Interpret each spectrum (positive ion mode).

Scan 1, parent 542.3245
86.0971 23.2 C5H12N+; 104.1076 80.4 C5H14NO+; 125.0002 9.3 C2H6O4P+; 184.0737 100.0 C5H15NO4P+; 524.3145 7.3 C28H47NO6P+ (H2O lost); 542.3248 14.5 C28H49NO7P+ precursor
Interpretation: Lipid: LPC 20:5 (C28H48NO7P, [M+H]+). Double-bond position and branching are not determined. Observed at 5.2 min.

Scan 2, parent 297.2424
79.0551 24.6 C6H7+; 81.0707 93.5 C6H9+; 83.0863 44.5 C6H11+; 85.1023 17.4 C6H13+; 93.0706 38.3 C7H9+; 95.0862 100.0 C7H11+; 97.0654 18.3 C6H9O+; 97.1016 45.9 C7H13+; 107.0860 24.9 C8H11+; 109.1018 42.9 C8H13+; 111.0812 23.0 C7H11O+; 121.1016 52.0 C9H13+; 123.1173 16.8 C9H15+; 135.1170 55.0 C10H15+; 149.1327 28.1 C11H17+; 153.1269 11.8; 161.1311 13.8; 163.1490 19.2 C12H19+; 204.9327 11.3; 232.9278 22.1; 233.2265 17.3; 279.2315 12.2
Interpretation: Composition C18H33O3+; not identified further. Observed at 5.5 min.

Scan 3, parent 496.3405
86.0971 14.5 C5H12N+; 104.1076 26.4 C5H14NO+; 125.0002 7.3 C2H6O4P+; 184.0737 100.0 C5H15NO4P+; 478.3316 2.9; 496.3412 6.5 C24H51NO7P+ precursor
Interpretation: Lipid: LPC 16:0 (C24H50NO7P, [M+H]+). Branching and the place of the chain on the backbone are not determined. Observed at 5.6 min.

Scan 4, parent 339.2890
79.0551 5.0 C6H7+; 81.0706 17.9 C6H9+; 83.0864 20.1 C6H11+; 93.0706 8.5 C7H9+; 95.0860 18.8 C7H11+; 97.0652 3.0 C6H9O+; 97.1018 10.6 C7H13+; 104.9438 2.5; 107.0862 7.6 C8H11+; 109.1018 8.2 C8H13+; 116.9656 2.0; 121.1014 10.6 C9H13+; 128.0941 2.1; 135.1171 8.2 C10H15+; 149.1332 3.2 C11H17+; 219.0189 2.4; 265.2530 3.4 C18H33O+ (C3H6O2 lost); 339.2896 100.0 C21H39O3+ precursor
Interpretation: Composition C21H39O3+; not identified further. Observed at 5.9 min.

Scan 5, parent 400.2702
81.0706 5.7 C6H9+; 83.0863 10.1 C6H11+; 85.0291 100.0 C4H5O2+; 88.0400 4.0; 95.0862 6.6 C7H11+; 97.1018 10.4 C7H13+; 106.0504 15.8 C3H8NO3+; 109.1016 3.7; 111.1172 4.1 C8H15+; 121.1015 5.3 C9H13+; 133.1016 3.4; 135.1169 4.0 C10H15+; 149.1327 3.4; 161.1326 5.0 C12H17+; 231.2108 7.3; 249.2223 6.2 C17H29O+; 290.2480 5.0; 318.2430 22.7; 336.2539 18.6 C20H34NO3+ (CH2O2 + H2O lost); 341.2696 7.2 C20H37O4+ (CHNO2 lost); 364.2494 6.1 C21H34NO4+ (2 H2O lost); 382.2593 29.9 C21H36NO5+ (H2O lost)
Interpretation: [M+H]+ of CAR 14:2;O2, C21H37NO6 (rule-based lipid annotation). Observed at 5.2 min.

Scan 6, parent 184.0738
76.9666 1.2; 86.0972 57.3 C5H12N+ (H3PO4 lost); 98.9847 3.7 H4O4P+ (C5H11N lost); 104.1076 2.1 C5H14NO+ choline; 113.9641 4.6; 114.9660 1.2; 125.0002 42.4 C2H6O4P+ (C3H9N lost); 148.0390 1.6; 166.0504 5.8; 184.0738 100.0 C5H15NO4P+ precursor
Interpretation: Phosphocholine, C5H15NO4P, [M]+, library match (level 2). SMILES C[N+](C)(C)CCOP(=O)(O)O. Observed at 1.0 min.

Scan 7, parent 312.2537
81.0706 64.9 C6H9+; 83.0863 45.5 C6H11+; 93.0704 26.6 C7H9+; 95.0862 82.6 C7H11+; 97.1020 43.8 C7H13+; 107.0859 26.1 C8H11+; 109.1017 52.1 C8H13+; 121.1016 39.5 C9H13+; 123.1174 26.0 C9H15+; 133.1014 32.0 C10H13+; 135.1172 34.0 C10H15+; 147.1174 26.7 C11H15+; 149.1333 26.7 C11H17+; 151.1487 18.6 C11H19+; 161.1329 26.2 C12H17+; 165.1641 20.4 C12H21+; 175.1488 20.2; 231.2113 100.0 C17H27+ (CH7NO3 lost); 249.2215 87.7; 266.2485 76.0 C17H32NO+ (CH2O2 lost); 277.2172 26.3 C18H29O2+ (H2O + NH3 lost); 294.2426 86.4
Interpretation: Composition C18H34NO3+; not identified further. Observed at 5.6 min.

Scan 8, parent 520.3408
86.0972 20.2 C5H12N+; 104.1076 77.4 C5H14NO+; 125.0002 8.7 C2H6O4P+; 184.0737 100.0 C5H15NO4P+; 502.3299 7.0 C26H49NO6P+ (H2O lost); 520.3410 16.4 C26H51NO7P+ precursor
Interpretation: [M+H]+ of LPC 18:2, C26H50NO7P (rule-based lipid annotation). Observed at 5.6 min.

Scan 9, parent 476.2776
79.0550 6.5 C6H7+; 81.0706 13.1 C6H9+; 91.0550 3.0; 93.0706 11.4 C7H9+; 95.0863 9.6 C7H11+; 98.9848 4.6 H4O4P+; 107.0862 8.6 C8H11+; 109.1017 5.4 C8H13+; 119.0860 5.7 C9H11+; 121.1020 8.2 C9H13+; 123.1173 2.4; 131.0864 2.8; 133.1020 3.4; 135.1172 4.2 C10H15+; 155.0107 4.4 C3H8O5P+; 190.9035 2.4; 194.0832 2.3; 216.0634 2.6; 261.2217 5.8 C18H29O+; 304.2638 9.7; 335.2585 100.0 C21H35O3+; 458.2689 4.5 C23H41NO6P+ (H2O lost)
Interpretation: Fragments are those of a lysophosphatidylethanolamine. Mass fits LPE 18:3, C23H42NO7P, as [M+H]+. Observed at 5.2 min.

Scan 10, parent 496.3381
86.0972 19.4 C5H12N+; 104.1076 80.1 C5H14NO+; 125.0002 7.9 C2H6O4P+; 184.0737 100.0 C5H15NO4P+; 313.2750 3.7; 478.3302 9.6 C24H49NO6P+ (H2O lost); 496.3406 20.5 C24H51NO7P+ precursor
Interpretation: lysophosphatidylcholine; LPC 16:0; C24H50NO7P; [M+H]+. Branching and the place of the chain on the backbone are not determined. Observed at 5.8 min.

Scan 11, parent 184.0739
86.0972 60.1 C5H12N+ (H3PO4 lost); 98.9848 3.9 H4O4P+ (C5H11N lost); 104.1078 2.0; 113.9644 2.6; 114.9671 2.0; 120.0813 10.9; 125.0003 43.8 C2H6O4P+ (C3H9N lost); 166.0856 1.3; 184.0737 100.0 C5H15NO4P+ precursor
Interpretation: [M]+ of C5H15NO4P: Phosphocholine, C[N+](C)(C)CCOP(=O)([O-])O. Observed at 1.1 min.
Candidates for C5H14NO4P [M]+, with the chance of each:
  Phosphocholine, C[N+](C)(C)CCOP(=O)([O-])O (0.94)
  something else (0.06)

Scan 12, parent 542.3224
79.0551 2.3; 81.0706 10.8 C6H9+; 83.0862 4.1 C6H11+; 86.0971 32.6 C5H12N+; 93.0703 2.8; 95.0861 9.6 C7H11+; 97.1017 2.9; 104.1074 2.9; 107.0861 2.6; 109.1019 4.5 C8H13+; 121.1014 2.3; 123.1173 2.3; 133.1015 2.3; 146.9820 100.0 C2H5NaO4P+; 337.2741 31.6 C19H38NaO3+; 359.2566 6.4 C21H36NaO3+; 483.2488 48.0 C23H41NaO7P+ (C3H9N lost); 542.3226 22.2 C26H50NNaO7P+ precursor
Interpretation: Ion C26H50NNaO7P+, likely [M+Na]+ of C26H50NO7P; structure open. Observed at 5.4 min.

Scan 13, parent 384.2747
81.0708 2.4; 95.0861 2.5; 241.2716 2.2; 292.2639 24.6 C19H34NO+ (C2H4O4 lost); 320.2588 100.0 C20H34NO2+ (CH2O2 + H2O lost); 338.2693 40.8; 348.2551 3.4; 366.2641 13.3; 384.2756 44.2 C21H38NO5+ precursor
Interpretation: Ion C21H38NO5+, likely [M+H]+ of C21H37NO5; structure open. Observed at 5.3 min.

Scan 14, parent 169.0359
86.9563 1.8; 86.9645 1.0; 96.0200 1.0 C3H2N3O+ (C2H3NO2 lost); 98.0355 3.1 C3H4N3O+ (C2HNO2 lost); 99.0196 1.9 C3H3N2O2+ (C2H2N2O lost); 109.0651 1.2; 123.0811 0.9; 124.0148 0.7; 126.0302 25.7 C4H4N3O2+ (HNCO lost); 128.0197 2.6; 141.0410 28.4 C4H5N4O2+ (CO lost); 144.0404 1.5; 145.9985 0.8; 150.9795 0.8; 152.0094 8.4; 169.0360 100.0 C5H5N4O3+ precursor
Interpretation: [M+H]+, C5H4N4O3, O=c1[nH]c(=O)c2[nH]c(=O)[nH]c2[nH]1, Uric acid [level 2]. Observed at 0.9 min.

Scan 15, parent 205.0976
118.0656 14.3 C8H8N+ (C3H5NO2 lost); 128.9512 2.7; 132.0811 5.5 C9H10N+ (C2H3NO2 lost); 144.0811 15.1 C10H10N+ (CH3NO2 lost); 146.0603 91.7 C9H8NO+ (C2H5NO lost); 159.0920 9.1 C10H11N2+ (CH2O2 lost); 163.9405 5.0; 170.0604 5.3 C11H8NO+ (H2O + NH3 lost); 188.0710 100.0 C11H10NO2+ (NH3 lost)
Interpretation: [M+H]+ of Tryptophan (C11H12N2O2); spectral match. NC(Cc1c[nH]c2ccccc12)C(=O)O The isomer O=C(O)CNCc1c[nH]c2ccccc12 fits about as well. Observed at 2.0 min.

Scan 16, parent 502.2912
95.0862 3.7; 120.9666 13.4; 145.9985 2.8 C2H6NNaO3P+; 164.0088 2.1 C2H8NNaO4P+; 176.9931 3.6 C3H7NaO5P+; 195.0032 9.4 C3H9NaO6P+; 339.2899 30.5; 361.2705 2.4; 379.2798 4.6; 441.2380 23.9; 459.2491 100.0 C21H41NaO7P+ (C2H5N lost); 502.2913 23.3 C23H46NNaO7P+ precursor
Interpretation: [M+Na]+ of LPE 18:1, C23H46NO7P; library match, given at the level the spectrum supports. Observed at 5.9 min.

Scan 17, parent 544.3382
81.0705 2.1 C6H9+; 83.0864 2.1 C6H11+; 86.0971 21.8 C5H12N+; 95.0862 2.4 C7H11+; 104.1076 100.0 C5H14NO+; 146.9820 34.3 C2H5NaO4P+; 339.2899 13.6; 485.2646 65.2 C23H43NaO7P+ (C3H9N lost); 544.3384 18.0 C26H52NNaO7P+ precursor
Interpretation: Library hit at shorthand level: LPC 18:1 | C26H52NO7P | [M+Na]+. Observed at 5.9 min.

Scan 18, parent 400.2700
79.0549 4.1 C6H7+; 81.0708 8.3 C6H9+; 85.0292 21.4 C4H5O2+; 88.0402 12.3 C3H6NO2+; 93.0707 9.6 C7H9+; 95.0860 7.0 C7H11+; 106.0504 100.0 C3H8NO3+; 107.0860 7.0 C8H11+; 121.1016 17.3 C9H13+; 135.1170 13.9 C10H15+; 145.1014 5.4 C11H13+; 147.1175 4.0 C11H15+; 149.1327 6.1 C11H17+; 259.2077 4.8 C18H27O+; 277.2174 14.3 C18H29O2+; 290.2503 5.2 C19H32NO+; 318.2432 84.8 C20H32NO2+ (CH6O4 lost); 336.2534 69.0; 346.2377 3.9; 354.2642 6.1; 364.2480 34.3; 382.2594 83.7 C21H36NO5+ (H2O lost)
Interpretation: Ion C21H38NO6+, likely [M+H]+ of C21H37NO6; structure open. Observed at 5.1 min.

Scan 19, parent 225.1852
81.0706 29.4 C6H9+; 83.0863 24.2 C6H11+; 91.0547 12.5 C7H7+; 93.0707 15.2 C7H9+; 95.0861 41.3 C7H11+; 97.1018 34.5 C7H13+; 105.0704 14.7 C8H9+; 107.0862 19.4 C8H11+; 109.1018 32.5 C8H13+; 111.1174 11.1 C8H15+; 119.0859 28.3 C9H11+; 121.1017 14.9 C9H13+; 123.1172 23.4 C9H15+; 133.1014 44.8; 137.0963 12.3 C9H13O+ (C5H12O lost); 147.1171 22.5 C11H15+ (C3H10O2 lost); 149.1328 10.2 C11H17+ (C3H8O2 lost); 161.1330 10.6 C12H17+ (C2H8O2 lost); 163.1489 11.1 C12H19+ (C2H6O2 lost); 165.1640 17.3 C12H21+ (C2H4O2 lost); 189.1640 100.0 C14H21+ (2 H2O lost); 207.1748 64.4 C14H23O+ (H2O lost)
Interpretation: Level 3: related to the [M+H-H2O]+ ion of 12-Hydroxy lauric acid, O=C(O)CCCCCCCCCCCO, with +C2H2 (+26.0157 Da). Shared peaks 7, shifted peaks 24. Ion formula C14H25O2+. Reads as C2H2 more (two carbons and a double bond). The formula is firmer than the structure. Observed at 5.0 min.

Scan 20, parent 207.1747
79.0553 7.7 C6H7+; 81.0706 24.7 C6H9+; 91.0549 15.6 C7H7+; 93.0706 14.5 C7H9+; 95.0863 31.6 C7H11+; 105.0708 9.5 C8H9+; 107.0860 23.5 C8H11+; 109.1018 34.2 C8H13+ (C6H10O lost); 115.9646 49.3; 119.0860 23.3 C9H11+ (C5H12O lost); 121.1017 13.8 C9H13+ (C5H10O lost); 123.1169 24.5 C9H15+ (C5H8O lost); 124.0878 8.5; 133.1015 41.3 C10H13+ (C4H10O lost); 133.9756 7.6; 147.1169 24.0 C11H15+ (C3H8O lost); 149.1335 9.6 C11H17+ (C3H6O lost); 161.1335 12.9 C12H17+ (C2H6O lost); 163.1492 11.4 C12H19+ (C2H4O lost); 165.1140 19.5; 189.1639 100.0 C14H21+ (H2O lost); 207.1748 87.8 C14H23O+ precursor
Interpretation: Composition C14H23O+; not identified further. Observed at 5.0 min.

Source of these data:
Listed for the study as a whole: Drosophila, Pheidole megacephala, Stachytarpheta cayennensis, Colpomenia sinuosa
Instrument: Q Exactive
Preparation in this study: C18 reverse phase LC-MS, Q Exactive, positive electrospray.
Extract: methanol-water (4:1)
Method: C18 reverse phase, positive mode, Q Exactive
Latitude and longitude as deposited: 21.63 N, 158.04 W
Material: insect
Title: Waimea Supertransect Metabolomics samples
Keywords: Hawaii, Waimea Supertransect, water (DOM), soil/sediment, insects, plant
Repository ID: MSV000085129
